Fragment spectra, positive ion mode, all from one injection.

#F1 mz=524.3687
mz 524.3690 intensity 100 "C26H55NO7P+ precursor"; mz 184.0724 intensity 78 "C5H15NO4P+"; mz 506.3592 intensity 14 "C26H53NO6P+ loss of H2O";
mz 124.9992 intensity 3; mz 104.1075 intensity 3; mz 341.3036 intensity 2;
mz 522.7057 intensity 2; mz 86.0974 intensity 2
Annotation: Level 3: LPC 18:0 | C26H54NO7P | [M+H]+. Observed at 2.3 min.

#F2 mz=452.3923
mz 239.1487 intensity 100 "C10H23O6+"; mz 452.3941 intensity 93 "C24H54NO6+ precursor"; mz 435.3677 intensity 50 "C24H51O6+ loss of NH3";
mz 133.0856 intensity 23; mz 89.0606 intensity 13; mz 177.1114 intensity 7;
mz 195.1223 intensity 3; mz 151.0961 intensity 3
Annotation: Likely formula C24H50O6 ([M+NH4]+, ion C24H54NO6+). Observed at 2.6 min.
Structure candidates for C24H50O6 [M+NH4]+, most likely first: CCCCCCCCCCCCCCOCCOCCOCCOCCOCCO: 0.43 | CCCCCCCCCCCCC(C)OCCOCCOCCOCCOCCO (in silico): 0.05 | other: 0.52

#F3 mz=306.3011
mz 107.0708 intensity 100 "C4H11O3+"; mz 289.2725 intensity 72 "C17H37O3+ loss of NH3"; mz 306.3009 intensity 36 "C17H40NO3+ precursor";
mz 89.0604 intensity 34; mz 235.2067 intensity 6; mz 57.0732 intensity 5;
mz 289.1905 intensity 5; mz 217.1896 intensity 3; mz 219.1689 intensity 2;
mz 253.2143 intensity 2; mz 99.0436 intensity 2
Annotation: Likely formula C17H36O3 ([M+NH4]+, ion C17H40NO3+). Likely class: Organooxygen compounds. Observed at 2.4 min.
Structure candidates for C17H36O3 [M+NH4]+, most likely first: 2-(2-tridecoxyethoxy)ethanol, CCCCCCCCCCCCCOCCOCCO: 0.44 | 2-[2-(11-methyldodecoxy)ethoxy]ethanol, CC(C)CCCCCCCCCCOCCOCCO: 0.03 | other: 0.53

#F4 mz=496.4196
mz 496.4193 intensity 100 "C26H58NO7+ precursor"; mz 283.1750 intensity 68 "C12H27O7+"; mz 479.3920 intensity 24 "C26H55O7+ loss of NH3";
mz 133.0860 intensity 14; mz 184.0716 intensity 9; mz 89.0603 intensity 8;
mz 177.1113 intensity 7; mz 478.3297 intensity 3; mz 239.1496 intensity 2;
mz 195.1219 intensity 2; mz 104.1079 intensity 2
Annotation: Likely formula C26H54O7 ([M+NH4]+, ion C26H58NO7+). Likely class: Organooxygen compounds. Observed at 2.4 min.
Structure candidates for C26H54O7 [M+NH4]+, most likely first: 3,6,9,12,15,18-Hexaoxadotriacontan-1-ol, CCCCCCCCCCCCCCOCCOCCOCCOCCOCCOCCO: 0.48 | CCCCCCCCCCCCC(C)OCCOCCOCCOCCOCCOCCO (in silico): 0.05 | other: 0.47

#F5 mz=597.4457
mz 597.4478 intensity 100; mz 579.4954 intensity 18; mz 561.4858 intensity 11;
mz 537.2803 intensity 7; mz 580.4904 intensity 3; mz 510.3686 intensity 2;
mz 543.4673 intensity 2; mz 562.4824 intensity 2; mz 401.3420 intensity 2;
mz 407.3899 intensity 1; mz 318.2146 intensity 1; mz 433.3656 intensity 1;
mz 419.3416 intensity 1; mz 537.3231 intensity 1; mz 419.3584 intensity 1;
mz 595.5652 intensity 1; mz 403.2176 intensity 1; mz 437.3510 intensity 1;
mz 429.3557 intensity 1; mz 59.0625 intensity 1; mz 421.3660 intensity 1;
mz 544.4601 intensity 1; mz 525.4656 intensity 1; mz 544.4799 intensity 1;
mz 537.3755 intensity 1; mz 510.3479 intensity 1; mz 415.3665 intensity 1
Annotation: Not annotated. Observed at 2.2 min.

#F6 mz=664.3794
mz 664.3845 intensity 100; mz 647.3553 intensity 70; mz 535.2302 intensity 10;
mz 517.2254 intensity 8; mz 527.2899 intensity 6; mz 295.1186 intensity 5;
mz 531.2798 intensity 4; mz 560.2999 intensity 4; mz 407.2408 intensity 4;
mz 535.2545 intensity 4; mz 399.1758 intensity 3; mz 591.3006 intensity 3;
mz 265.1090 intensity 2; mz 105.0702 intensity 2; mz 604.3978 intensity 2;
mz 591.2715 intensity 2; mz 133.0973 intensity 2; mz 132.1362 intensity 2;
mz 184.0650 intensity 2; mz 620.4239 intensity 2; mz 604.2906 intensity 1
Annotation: Not annotated. Observed at 2.2 min.

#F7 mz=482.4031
mz 482.4040 intensity 100 "C25H56NO7+ precursor"; mz 283.1752 intensity 65 "C12H27O7+"; mz 465.3776 intensity 28 "C25H53O7+ loss of NH3";
mz 133.0860 intensity 14; mz 89.0610 intensity 9; mz 177.1116 intensity 9;
mz 239.1498 intensity 3; mz 195.1216 intensity 2
Annotation: Likely formula C25H52O7 ([M+NH4]+, ion C25H56NO7+). Likely class: Organooxygen compounds. Observed at 2.2 min.
Structure candidates for C25H52O7 [M+NH4]+, most likely first: CCCCCCCCCCCCCOCCOCCOCCOCCOCCOCCO: 0.22 | CCCCCCCCCCCC(C)OCCOCCOCCOCCOCCOCCO (in silico): 0.10 | other: 0.68

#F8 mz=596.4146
mz 596.4125 intensity 100 "C33H58NO8+ precursor"; mz 403.3545 intensity 61 "C27H47O2+"; mz 561.4850 intensity 41;
mz 579.4969 intensity 14; mz 543.3632 intensity 13 "C33H51O6+ loss of 2 H2O + NH3"; mz 137.0593 intensity 12 "C8H9O2+";
mz 543.4752 intensity 12; mz 578.4874 intensity 9; mz 560.4705 intensity 5;
mz 525.4657 intensity 3; mz 468.3575 intensity 3; mz 427.3567 intensity 3 "C29H47O2+";
mz 279.2349 intensity 3; mz 536.3614 intensity 2; mz 579.3925 intensity 2;
mz 194.0647 intensity 2; mz 320.2031 intensity 2; mz 141.0176 intensity 1
Annotation: Likely formula C33H54O8 ([M+NH4]+, ion C33H58NO8+). Observed at 2.8 min.

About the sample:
Sample origin: Homo sapiens
Material: serum
Time: 12 months
Clinical group: fatty liver disease (NAFLD)
Method: positive mode QTOF
Treatment: subcutaneous leptin
Study: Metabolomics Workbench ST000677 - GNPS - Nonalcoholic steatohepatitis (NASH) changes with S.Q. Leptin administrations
